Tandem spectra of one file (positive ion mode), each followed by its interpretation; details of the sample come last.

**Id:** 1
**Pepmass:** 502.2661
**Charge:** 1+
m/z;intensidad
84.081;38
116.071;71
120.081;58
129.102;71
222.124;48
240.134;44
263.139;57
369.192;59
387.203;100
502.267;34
Likely formula C25H35N5O6 ([M+H]+, ion C25H36N5O6+). Estimated probability 0.95. tR 2.3 min.
Chance of each structure for C25H35N5O6 [M+H]+: 0.20 NCCCCC(NC(=O)C1CCC(=O)N1)C(=O)NC(Cc1ccccc1)C(=O)N1CCCC1C(=O)O (in silico); 0.80 other

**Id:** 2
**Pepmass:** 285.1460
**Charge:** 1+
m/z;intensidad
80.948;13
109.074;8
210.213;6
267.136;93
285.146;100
The ion is C16H22NaO3+. Another ion of the same compound would help confirm this. Estimated probability 0.91. tR 4.1 min.

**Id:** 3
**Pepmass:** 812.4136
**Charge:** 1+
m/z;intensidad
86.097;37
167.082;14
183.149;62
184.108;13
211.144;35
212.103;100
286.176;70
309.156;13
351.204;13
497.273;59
The ion is C35H58N9O13+. Estimated probability 0.94. tR 2.4 min.

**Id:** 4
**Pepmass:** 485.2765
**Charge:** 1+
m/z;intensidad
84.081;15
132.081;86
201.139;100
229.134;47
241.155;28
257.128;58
The ion is C26H37N4O5+. Class: Carboxylic acids and derivatives. Estimated probability 0.98. tR 3.0 min.

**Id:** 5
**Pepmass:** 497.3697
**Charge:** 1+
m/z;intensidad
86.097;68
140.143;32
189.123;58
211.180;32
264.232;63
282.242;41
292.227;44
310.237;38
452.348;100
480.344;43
The ion is C26H49N4O5+. Class: Peptidomimetics. Estimated probability 0.99. tR 5.2 min.

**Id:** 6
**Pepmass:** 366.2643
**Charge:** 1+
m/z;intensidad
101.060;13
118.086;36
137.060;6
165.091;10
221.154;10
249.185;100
The ion is C21H36NO4+. Estimated probability 1.00. tR 3.9 min.

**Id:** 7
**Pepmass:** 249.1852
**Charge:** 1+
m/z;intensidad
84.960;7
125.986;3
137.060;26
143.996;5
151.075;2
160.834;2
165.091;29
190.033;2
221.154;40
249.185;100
The ion is C16H25O2+. Estimated probability 1.00. tR 3.6 min.
Chance of each structure for C16H24O2 [M+H]+: 0.28 2-hexyl-6-methoxy-4-prop-2-enylphenol, C=CCc1cc(CCCCCC)c(O)c(OC)c1; 0.04 3-hexyl-2-methoxy-4-prop-2-enylphenol, C=CCc1ccc(O)c(OC)c1CCCCCC; 0.68 other

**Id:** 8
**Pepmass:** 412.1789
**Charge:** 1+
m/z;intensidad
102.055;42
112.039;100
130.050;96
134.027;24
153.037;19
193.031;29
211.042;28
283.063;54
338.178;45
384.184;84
The ion is C20H30NO6S+. Estimated probability 0.99. tR 4.9 min.

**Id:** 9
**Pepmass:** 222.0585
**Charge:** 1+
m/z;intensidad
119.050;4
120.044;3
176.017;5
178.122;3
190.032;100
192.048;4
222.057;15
The ion is C11H12NO2S+. Estimated probability 1.00. tR 3.5 min.

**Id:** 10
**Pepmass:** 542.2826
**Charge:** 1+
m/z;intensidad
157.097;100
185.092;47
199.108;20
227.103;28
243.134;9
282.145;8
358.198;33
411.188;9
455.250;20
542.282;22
Likely formula C24H39N5O9 ([M+H]+, ion C24H40N5O9+). Estimated probability 1.00. tR 2.0 min.
Chance of each structure for C24H39N5O9 [M+H]+: 0.12 CC(C)CC(NC(=O)C(CCC(=O)O)NC(=O)C1CCCN1C(=O)C1CCCN1C(=O)C(N)CO)C(=O)O (in silico); 0.08 CCC(C)C(NC(=O)C(CCC(=O)O)NC(=O)C1CCCN1C(=O)C1CCCN1C(=O)C(N)CO)C(=O)O (in silico); 0.80 other

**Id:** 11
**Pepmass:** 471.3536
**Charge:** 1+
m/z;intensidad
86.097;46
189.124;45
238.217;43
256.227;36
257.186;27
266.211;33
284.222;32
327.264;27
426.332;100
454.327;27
The ion is C24H47N4O5+. Class: Peptidomimetics. Estimated probability 0.99. tR 5.0 min.

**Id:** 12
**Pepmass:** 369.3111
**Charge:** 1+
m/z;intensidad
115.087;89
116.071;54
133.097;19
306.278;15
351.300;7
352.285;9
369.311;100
Likely formula C21H40N2O3 ([M+H]+, ion C21H41N2O3+). Class: Carboxylic acids and derivatives. Estimated probability 1.00. tR 4.9 min.

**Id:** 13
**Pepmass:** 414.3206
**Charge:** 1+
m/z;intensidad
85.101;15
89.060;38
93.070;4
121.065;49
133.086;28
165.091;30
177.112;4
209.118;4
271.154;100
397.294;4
The ion is C23H44NO5+. Estimated probability 1.00. tR 5.4 min.

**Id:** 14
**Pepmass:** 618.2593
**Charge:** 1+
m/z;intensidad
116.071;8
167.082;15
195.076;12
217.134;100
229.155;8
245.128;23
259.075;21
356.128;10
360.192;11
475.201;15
Likely formula C29H39N5O8S ([M+H]+, ion C29H40N5O8S+). Estimated probability 0.98. tR 2.5 min.
Chance of each structure for C29H39N5O8S [M+H]+: 0.14 CS(=O)CCC(NC(=O)C1CCC(=O)N1)C(=O)N1CCCC1C(=O)NC(Cc1ccccc1)C(=O)N1CCCC1C(=O)O (in silico); 0.86 other

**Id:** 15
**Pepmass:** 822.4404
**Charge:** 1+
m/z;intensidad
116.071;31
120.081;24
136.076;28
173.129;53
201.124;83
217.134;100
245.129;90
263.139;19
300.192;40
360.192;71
Likely formula C42H59N7O10 ([M+H]+, ion C42H60N7O10+). Class: Carboxylic acids and derivatives. Estimated probability 0.97. tR 3.1 min.
Chance of each structure for C42H59N7O10 [M+H]+: 0.08 CC(C)CC(NC(=O)C(N)CO)C(=O)NC(C(=O)NC(Cc1ccc(O)cc1)C(=O)N1CCCC1C(=O)NC(Cc1ccccc1)C(=O)N1CCCC1C(=O)O)C(C)C (in silico); 0.03 CCC(C)C(NC(=O)C(N)CO)C(=O)NC(C(=O)NC(Cc1ccc(O)cc1)C(=O)N1CCCC1C(=O)NC(Cc1ccccc1)C(=O)N1CCCC1C(=O)O)C(C)C (in silico); 0.89 other

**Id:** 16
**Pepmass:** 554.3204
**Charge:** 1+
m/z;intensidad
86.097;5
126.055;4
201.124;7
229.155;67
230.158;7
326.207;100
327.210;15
Likely formula C26H43N5O8 ([M+H]+, ion C26H44N5O8+). Class: Polypeptides. Estimated probability 0.92. tR 2.6 min.
Chance of each structure for C26H43N5O8 [M+H]+: 0.08 CCC(C)C(NC(=O)C1CCCN1C(=O)C1CCCN1C(=O)C(NC(=O)C(N)CC(=O)O)C(C)CC)C(=O)O (in silico); 0.03 CCC(C)C(NC(=O)C(N)CC(=O)O)C(=O)N1CCCC1C(=O)N1CCCC1C(=O)NC(CC(C)C)C(=O)O (in silico); 0.89 other

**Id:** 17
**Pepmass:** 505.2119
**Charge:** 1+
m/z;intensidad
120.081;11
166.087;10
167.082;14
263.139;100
The ion is C24H33N4O6S+. Estimated probability 0.94. tR 3.0 min.

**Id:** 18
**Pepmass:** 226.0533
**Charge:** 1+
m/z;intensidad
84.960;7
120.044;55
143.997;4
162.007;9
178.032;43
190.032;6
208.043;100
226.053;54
Likely formula C10H11NO3S ([M+H]+, ion C10H12NO3S+). Estimated probability 0.96. tR 2.8 min.
Chance of each structure for C10H11NO3S [M+H]+: 0.05 OCC1N=C(c2ccccc2O)SC1O (in silico); 0.04 Oc1ccccc1C1=NC(C(O)O)CS1 (in silico); 0.03 OCC1(O)CSC(c2ccccc2O)=N1 (in silico); 0.88 other

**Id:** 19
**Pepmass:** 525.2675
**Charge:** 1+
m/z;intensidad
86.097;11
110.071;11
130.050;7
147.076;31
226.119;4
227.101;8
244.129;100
The ion is C23H37N6O8+. Class: Polypeptides. Estimated probability 0.93. tR 2.0 min.

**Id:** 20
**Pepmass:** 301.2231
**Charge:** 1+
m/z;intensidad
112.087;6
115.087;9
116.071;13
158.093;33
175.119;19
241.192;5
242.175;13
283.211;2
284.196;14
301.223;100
Likely formula C14H28N4O3 ([M+H]+, ion C14H29N4O3+). Class: Carboxylic acids and derivatives. Estimated probability 0.99. tR 2.9 min.

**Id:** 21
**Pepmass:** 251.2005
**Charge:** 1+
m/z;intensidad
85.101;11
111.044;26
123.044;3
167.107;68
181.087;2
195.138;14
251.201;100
The ion is C16H27O2+. Estimated probability 1.00. tR 5.2 min.

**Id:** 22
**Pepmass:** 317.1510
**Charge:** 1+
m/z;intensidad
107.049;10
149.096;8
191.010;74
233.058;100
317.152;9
Likely formula C15H25O5P ([M+H]+, ion C15H26O5P+). Estimated probability 0.99. tR 3.6 min.

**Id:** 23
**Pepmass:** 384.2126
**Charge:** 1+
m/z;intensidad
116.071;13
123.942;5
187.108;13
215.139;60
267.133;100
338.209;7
Likely formula C18H29N3O6 ([M+H]+, ion C18H30N3O6+). Estimated probability 0.99. tR 3.2 min.

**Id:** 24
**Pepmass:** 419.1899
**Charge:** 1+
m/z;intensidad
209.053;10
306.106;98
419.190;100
Likely formula C18H28N4O6 ([M+Na]+, ion C18H28N4NaO6+). Estimated probability 0.96. tR 2.1 min.
Chance of each structure for C18H28N4O6 [M+Na]+: 0.10 CCC(C)C(NC(=O)C1CCCN1C(=O)CNC(=O)C1CCC(=O)N1)C(=O)O (in silico); 0.04 CC(C)CC(NC(=O)C1CCCN1C(=O)CNC(=O)C1CCC(=O)N1)C(=O)O (in silico); 0.86 other

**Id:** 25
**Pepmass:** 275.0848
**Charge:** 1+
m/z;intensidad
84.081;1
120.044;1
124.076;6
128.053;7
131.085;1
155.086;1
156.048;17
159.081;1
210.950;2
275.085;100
Tentative composition C14H15N2O2S+. Estimated probability 0.59. tR 4.1 min.

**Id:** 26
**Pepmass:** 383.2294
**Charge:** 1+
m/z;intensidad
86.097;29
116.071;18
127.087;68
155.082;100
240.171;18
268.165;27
Likely formula C18H30N4O5 ([M+H]+, ion C18H31N4O5+). Class: Polypeptides. Estimated probability 0.98. tR 2.0 min.
Chance of each structure for C18H30N4O5 [M+H]+: 0.18 CCC(C)C(NC(=O)C1CCCN1C(=O)CN)C(=O)N1CCCC1C(=O)O; 0.08 CC(C)CC(NC(=O)C1CCCN1C(=O)CN)C(=O)N1CCCC1C(=O)O (in silico); 0.74 other

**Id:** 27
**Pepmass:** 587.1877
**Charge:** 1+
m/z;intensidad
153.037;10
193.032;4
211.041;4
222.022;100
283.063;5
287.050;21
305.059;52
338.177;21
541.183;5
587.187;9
Likely formula C29H34N2O7S2 ([M+H]+, ion C29H35N2O7S2+). Estimated probability 0.94. tR 5.3 min.

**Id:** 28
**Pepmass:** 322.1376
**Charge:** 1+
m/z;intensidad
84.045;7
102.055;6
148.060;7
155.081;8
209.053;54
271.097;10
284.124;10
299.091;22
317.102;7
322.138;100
Likely formula C13H21N3O5 ([M+Na]+, ion C13H21N3NaO5+). Estimated probability 0.98. tR 1.8 min.

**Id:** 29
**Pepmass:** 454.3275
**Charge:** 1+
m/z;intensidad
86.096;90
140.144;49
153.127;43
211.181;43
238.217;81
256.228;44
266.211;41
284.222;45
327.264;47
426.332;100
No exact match. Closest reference: Xefoampeptide B, CCCCCCCC1CC(=O)NC(CC(C)C)C(=O)NC(CC(C)C)C(=O)NC(C(C)C)C(=O)O1 ([M+H]+ 496.3745), shifted by -42.0470 (-C3H6). Ion C24H44N3O5+, neutral C24H43N3O5. Treat the relationship as a lead only. tR 5.0 min.

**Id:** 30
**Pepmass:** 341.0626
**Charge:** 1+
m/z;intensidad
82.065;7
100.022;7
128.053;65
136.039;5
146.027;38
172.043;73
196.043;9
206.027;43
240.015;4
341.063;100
Likely formula C14H16N2O4S2 ([M+H]+, ion C14H17N2O4S2+). Estimated probability 0.99. tR 3.1 min.

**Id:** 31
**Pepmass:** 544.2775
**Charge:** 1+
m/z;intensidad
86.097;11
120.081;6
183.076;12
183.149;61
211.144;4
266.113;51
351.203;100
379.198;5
Likely formula C27H37N5O7 ([M+H]+, ion C27H38N5O7+). Estimated probability 0.92. tR 2.9 min.
Chance of each structure for C27H37N5O7 [M+H]+: 0.21 CCC(C)C(NC(=O)C1CCCN1C(=O)CNC(=O)C1CCC(=O)N1)C(=O)NC(Cc1ccccc1)C(=O)O (in silico); 0.79 other

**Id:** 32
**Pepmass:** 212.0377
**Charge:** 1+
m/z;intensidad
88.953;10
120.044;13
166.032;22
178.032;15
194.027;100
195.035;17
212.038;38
Likely formula C9H9NO3S ([M+H]+, ion C9H10NO3S+). Estimated probability 0.92. tR 3.6 min.

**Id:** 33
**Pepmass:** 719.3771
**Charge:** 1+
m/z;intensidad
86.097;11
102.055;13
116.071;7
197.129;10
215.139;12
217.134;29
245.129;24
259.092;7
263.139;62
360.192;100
The ion is C38H51N6O8+. Class: Polypeptides. Estimated probability 0.98. tR 2.1 min.

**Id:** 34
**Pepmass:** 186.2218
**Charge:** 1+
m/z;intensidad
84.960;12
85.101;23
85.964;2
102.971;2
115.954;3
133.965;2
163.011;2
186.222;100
The ion is C12H28N+. Class: Organonitrogen compounds. Estimated probability 0.99. tR 4.6 min.

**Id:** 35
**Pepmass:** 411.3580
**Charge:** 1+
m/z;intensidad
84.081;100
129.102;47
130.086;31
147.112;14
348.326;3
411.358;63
Likely formula C24H46N2O3 ([M+H]+, ion C24H47N2O3+). Class: Carboxylic acids and derivatives. Estimated probability 1.00. tR 5.2 min.

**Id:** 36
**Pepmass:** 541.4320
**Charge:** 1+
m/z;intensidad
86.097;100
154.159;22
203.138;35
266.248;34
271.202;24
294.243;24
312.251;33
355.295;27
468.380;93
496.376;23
Likely formula C29H53N3O5 ([M+NH4]+, ion C29H57N4O5+). Class: Peptidomimetics. Estimated probability 0.91. tR 5.3 min.

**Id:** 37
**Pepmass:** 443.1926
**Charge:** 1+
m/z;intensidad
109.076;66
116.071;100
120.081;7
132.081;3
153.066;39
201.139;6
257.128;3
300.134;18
Likely formula C22H26N4O6 ([M+H]+, ion C22H27N4O6+). Class: Carboxylic acids and derivatives. Estimated probability 0.95. tR 3.0 min.

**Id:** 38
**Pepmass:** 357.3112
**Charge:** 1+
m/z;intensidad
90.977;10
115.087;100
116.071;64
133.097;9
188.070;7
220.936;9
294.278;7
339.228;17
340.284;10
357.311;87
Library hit: 2,5-diaminopentanoic acid pentadecanoic acid; C20H40N2O3; [M+H]+; CCCCCCCCCCCCCCC(=O)NC(CCCN)C(=O)O. Branching and double-bond position are not determined by this spectrum. tR 4.9 min.

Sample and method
Listed for the study as a whole: Pseudomonas, Bacillus
Instrument: Q Exactive
Time: 96 hours
Medium: LB
Title: Pseud Bac timecourse
Repository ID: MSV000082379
